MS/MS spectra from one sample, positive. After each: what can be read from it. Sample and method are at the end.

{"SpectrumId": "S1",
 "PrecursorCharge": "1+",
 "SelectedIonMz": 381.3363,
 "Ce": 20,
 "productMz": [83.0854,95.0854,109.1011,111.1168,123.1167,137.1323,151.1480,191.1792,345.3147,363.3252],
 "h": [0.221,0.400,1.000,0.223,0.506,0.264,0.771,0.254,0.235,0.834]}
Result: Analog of FA 22:1; mass difference +42.0106, +C2H2O. Likely C24H44O3, observed as [M+H]+. The link is tentative. RT 929 s.
Peaks:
- 83.0854 C6H11+
- 95.0854 C7H11+
- 109.1011 C8H13+
- 111.1168 C8H15+
- 123.1167 C9H15+
- 137.1323 C10H17+
- 151.1480 C11H19+
- 191.1792 C14H23+
- 345.3147 C24H41O+ loss of 2 H2O
- 363.3252 C24H43O2+ loss of H2O

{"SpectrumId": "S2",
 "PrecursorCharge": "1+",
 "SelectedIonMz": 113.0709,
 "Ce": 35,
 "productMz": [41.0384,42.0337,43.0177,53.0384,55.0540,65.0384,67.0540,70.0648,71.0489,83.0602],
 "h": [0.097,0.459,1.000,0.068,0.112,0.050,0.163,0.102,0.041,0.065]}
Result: Ion formula C5H9N2O+; adduct and structure open. RT 988 s.
Peaks:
- 41.0384 C3H5+ loss of C2H4N2O
- 42.0337 C2H4N+ loss of C3H5NO
- 43.0177 C2H3O+ loss of C3H6N2
- 53.0384 C4H5+ loss of CH4N2O
- 55.0540 C4H7+ loss of CH2N2O
- 70.0648 C4H8N+ loss of HNCO
- 71.0489 C4H7O+ loss of CH2N2
- 83.0602 C4H7N2+ loss of CH2O

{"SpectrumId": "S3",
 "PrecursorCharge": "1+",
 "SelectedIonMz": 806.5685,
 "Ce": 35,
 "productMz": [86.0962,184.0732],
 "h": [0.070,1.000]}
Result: [M+H]+ of PC 38:6, C46H80NO8P (rule-based lipid annotation). RT 1008 s.
Peaks:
- 86.0962 C5H12N+
- 184.0732 C5H15NO4P+

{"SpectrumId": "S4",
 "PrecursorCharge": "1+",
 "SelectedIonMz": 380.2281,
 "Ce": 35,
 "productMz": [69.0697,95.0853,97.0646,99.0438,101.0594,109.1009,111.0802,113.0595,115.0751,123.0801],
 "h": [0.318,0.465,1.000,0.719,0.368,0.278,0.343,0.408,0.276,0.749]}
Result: Ion C17H34NO8+, likely [M+NH4]+ of C17H30O8; structure open. RT 963 s.
Peaks:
- 69.0697 C5H9+
- 95.0853 C7H11+
- 97.0646 C6H9O+
- 99.0438 C5H7O2+
- 101.0594 C5H9O2+
- 109.1009 C8H13+
- 111.0802 C7H11O+
- 113.0595 C6H9O2+
- 115.0751 C6H11O2+
- 123.0801 C8H11O+

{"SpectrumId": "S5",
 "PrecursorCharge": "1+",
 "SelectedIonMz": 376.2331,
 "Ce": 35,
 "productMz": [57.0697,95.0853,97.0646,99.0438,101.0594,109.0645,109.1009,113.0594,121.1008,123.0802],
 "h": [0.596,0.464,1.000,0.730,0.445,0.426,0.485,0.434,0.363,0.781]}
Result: Ion formula C18H34NO7+; adduct and structure open. RT 939 s.
Peaks:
- 57.0697 C4H9+
- 95.0853 C7H11+
- 97.0646 C6H9O+
- 99.0438 C5H7O2+
- 101.0594 C5H9O2+
- 109.0645 C7H9O+
- 109.1009 C8H13+
- 113.0594 C6H9O2+
- 121.1008 C9H13+
- 123.0802 C8H11O+

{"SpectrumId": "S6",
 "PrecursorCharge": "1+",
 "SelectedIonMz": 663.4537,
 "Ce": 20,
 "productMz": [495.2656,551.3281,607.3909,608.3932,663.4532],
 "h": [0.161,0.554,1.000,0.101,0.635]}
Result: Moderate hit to Tris(2,4-di-tert-butylphenyl)phosphate, CC(C)(C)c1ccc(OP(=O)(Oc2ccc(C(C)(C)C)cc2C(C)(C)C)Oc2ccc(C(C)(C)C)cc2C(C)(C)C)c(C(C)(C)C)c1; C42H63O4P as [M+H]+. The formula is firmer than the structure. Class: Organic acids and derivatives > Organic phosphoric acids and derivatives. RT 1007 s.
Peaks:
- 495.2656 C30H40O4P+
- 551.3281 C34H48O4P+
- 607.3909 C38H56O4P+ loss of C4H8
- 663.4532 C42H64O4P+ (precursor)

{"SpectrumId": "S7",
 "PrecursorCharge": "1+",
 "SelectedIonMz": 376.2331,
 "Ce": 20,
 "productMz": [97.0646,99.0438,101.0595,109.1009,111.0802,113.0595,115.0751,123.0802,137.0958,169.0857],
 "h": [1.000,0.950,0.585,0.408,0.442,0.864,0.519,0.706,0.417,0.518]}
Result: Ion formula C18H34NO7+; adduct and structure open. RT 969 s.
Peaks:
- 97.0646 C6H9O+
- 99.0438 C5H7O2+
- 101.0595 C5H9O2+
- 109.1009 C8H13+
- 111.0802 C7H11O+
- 113.0595 C6H9O2+
- 115.0751 C6H11O2+
- 123.0802 C8H11O+
- 137.0958 C9H13O+
- 169.0857 C9H13O3+

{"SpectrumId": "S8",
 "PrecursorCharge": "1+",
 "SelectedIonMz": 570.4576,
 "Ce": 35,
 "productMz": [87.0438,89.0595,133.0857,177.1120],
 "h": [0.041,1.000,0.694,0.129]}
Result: Ion C29H64NO9+, likely [M+NH4]+ of C29H60O9; structure open. Likely class: Organooxygen compounds. RT 919 s.
Peaks:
- 87.0438 C4H7O2+
- 89.0595 C4H9O2+
- 133.0857 C6H13O3+
- 177.1120 C8H17O4+
Ranked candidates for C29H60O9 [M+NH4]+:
- CCCCCCCCCCCC(C)OCCOCCOCCOCCOCCOCCOCCOCCO, p=26%
- CCCCCCCCCCCCCOCCOCCOCCOCCOCCOCCOCCOCCO, p=14%
- CCCCCCCCCCC(CC)OCCOCCOCCOCCOCCOCCOCCOCCO (in silico), p=4%
- CCCCCCC(CCCCCC)OCCOCCOCCOCCOCCOCCOCCOCCO (in silico), p=3%
- not listed, p=53%

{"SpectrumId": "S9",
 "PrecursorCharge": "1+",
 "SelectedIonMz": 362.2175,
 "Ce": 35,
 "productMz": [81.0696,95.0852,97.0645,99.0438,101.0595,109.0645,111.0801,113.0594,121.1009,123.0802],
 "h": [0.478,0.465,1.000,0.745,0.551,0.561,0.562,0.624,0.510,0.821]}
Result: Ion C17H32NO7+, likely [M+NH4]+ of C17H28O7; structure open. RT 939 s.
Peaks:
- 81.0696 C6H9+
- 95.0852 C7H11+
- 97.0645 C6H9O+
- 99.0438 C5H7O2+
- 101.0595 C5H9O2+
- 109.0645 C7H9O+
- 111.0801 C7H11O+
- 113.0594 C6H9O2+
- 121.1009 C9H13+
- 123.0802 C8H11O+

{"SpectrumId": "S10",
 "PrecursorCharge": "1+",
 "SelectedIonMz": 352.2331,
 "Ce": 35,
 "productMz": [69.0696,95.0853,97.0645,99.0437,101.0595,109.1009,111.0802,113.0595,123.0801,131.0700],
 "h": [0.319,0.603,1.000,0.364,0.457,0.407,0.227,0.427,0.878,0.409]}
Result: Ion C16H34NO7+, likely [M+NH4]+ of C16H30O7; structure open. Likely class: Organooxygen compounds. RT 962 s.
Peaks:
- 69.0696 C5H9+
- 95.0853 C7H11+
- 97.0645 C6H9O+
- 99.0437 C5H7O2+
- 101.0595 C5H9O2+
- 109.1009 C8H13+
- 111.0802 C7H11O+
- 113.0595 C6H9O2+
- 123.0801 C8H11O+
- 131.0700 C6H11O3+

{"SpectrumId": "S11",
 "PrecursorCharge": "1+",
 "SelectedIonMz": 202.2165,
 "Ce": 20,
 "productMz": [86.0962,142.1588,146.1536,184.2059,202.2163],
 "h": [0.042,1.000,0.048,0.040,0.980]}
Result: Ion C12H28NO+, likely [M+H]+ of C12H27NO; structure open. RT 973 s.
Peaks:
- 86.0962 C5H12N+
- 142.1588 C9H20N+ loss of C3H8O
- 146.1536 C8H20NO+ loss of C4H8
- 184.2059 C12H26N+ loss of H2O
- 202.2163 C12H28NO+ (precursor)

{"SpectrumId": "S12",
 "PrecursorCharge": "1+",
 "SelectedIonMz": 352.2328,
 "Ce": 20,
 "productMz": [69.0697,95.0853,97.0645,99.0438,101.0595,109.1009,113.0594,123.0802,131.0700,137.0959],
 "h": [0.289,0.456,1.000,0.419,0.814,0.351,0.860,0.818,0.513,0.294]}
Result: Ion C16H34NO7+, likely [M+NH4]+ of C16H30O7; structure open. Likely class: Organooxygen compounds. RT 957 s.
Peaks:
- 69.0697 C5H9+
- 95.0853 C7H11+
- 97.0645 C6H9O+
- 99.0438 C5H7O2+
- 101.0595 C5H9O2+
- 109.1009 C8H13+
- 113.0594 C6H9O2+
- 123.0802 C8H11O+
- 131.0700 C6H11O3+
- 137.0959 C9H13O+

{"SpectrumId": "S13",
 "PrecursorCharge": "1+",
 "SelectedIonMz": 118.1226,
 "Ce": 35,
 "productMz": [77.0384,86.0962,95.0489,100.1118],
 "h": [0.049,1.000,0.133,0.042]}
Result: Ion formula C6H16NO+; adduct and structure open. RT 971 s.
Peaks:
- 86.0962 C5H12N+ loss of CH4O
- 100.1118 C6H14N+ loss of H2O
Ranked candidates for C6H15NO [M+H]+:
- N,N-diethylethanamine oxide, CC[N+]([O-])(CC)CC, p=11%
- not listed, p=89%

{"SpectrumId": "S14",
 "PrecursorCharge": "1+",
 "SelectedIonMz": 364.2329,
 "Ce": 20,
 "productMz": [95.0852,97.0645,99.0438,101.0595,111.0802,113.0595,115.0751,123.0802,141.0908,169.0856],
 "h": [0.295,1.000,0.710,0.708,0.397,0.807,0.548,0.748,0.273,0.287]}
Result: Ion formula C17H34NO7+; adduct and structure open. RT 917 s.
Peaks:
- 95.0852 C7H11+
- 97.0645 C6H9O+
- 99.0438 C5H7O2+
- 101.0595 C5H9O2+
- 111.0802 C7H11O+
- 113.0595 C6H9O2+
- 115.0751 C6H11O2+
- 123.0802 C8H11O+
- 141.0908 C8H13O2+
- 169.0856 C9H13O3+

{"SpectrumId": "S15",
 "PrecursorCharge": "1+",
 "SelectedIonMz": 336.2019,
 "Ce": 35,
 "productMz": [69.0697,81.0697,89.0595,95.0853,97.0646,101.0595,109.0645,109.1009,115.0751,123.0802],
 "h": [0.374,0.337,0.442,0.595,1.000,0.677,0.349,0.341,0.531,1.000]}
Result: Ion formula probably C15H30NO7+. RT 907 s.
Peaks:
- 69.0697 C5H9+
- 81.0697 C6H9+
- 89.0595 C4H9O2+
- 95.0853 C7H11+
- 97.0646 C6H9O+
- 101.0595 C5H9O2+
- 109.0645 C7H9O+
- 109.1009 C8H13+
- 115.0751 C6H11O2+
- 123.0802 C8H11O+

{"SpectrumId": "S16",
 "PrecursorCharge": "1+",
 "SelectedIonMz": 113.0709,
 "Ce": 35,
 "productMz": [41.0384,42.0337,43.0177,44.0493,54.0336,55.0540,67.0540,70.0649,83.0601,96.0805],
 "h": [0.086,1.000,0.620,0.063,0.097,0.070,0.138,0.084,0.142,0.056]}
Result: Ion formula C5H9N2O+; adduct and structure open. Likely class: Azoles. RT 960 s.
Peaks:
- 41.0384 C3H5+ loss of C2H4N2O
- 42.0337 C2H4N+ loss of C3H5NO
- 43.0177 C2H3O+ loss of C3H6N2
- 44.0493 C2H6N+ loss of C3H3NO
- 54.0336 C3H4N+ loss of C2H5NO
- 55.0540 C4H7+ loss of CH2N2O
- 70.0649 C4H8N+ loss of HNCO
- 83.0601 C4H7N2+ loss of CH2O

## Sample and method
Sample origin: Homo sapiens
Acquired on: Thermo Orbitrap Fusion Lumos Tribrid
Material: CAR-T cells
Treatment: untreated control
Health: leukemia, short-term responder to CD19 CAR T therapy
Method: reversed-phase positive mode
Sample metadata: outcome: Short term responders
Study: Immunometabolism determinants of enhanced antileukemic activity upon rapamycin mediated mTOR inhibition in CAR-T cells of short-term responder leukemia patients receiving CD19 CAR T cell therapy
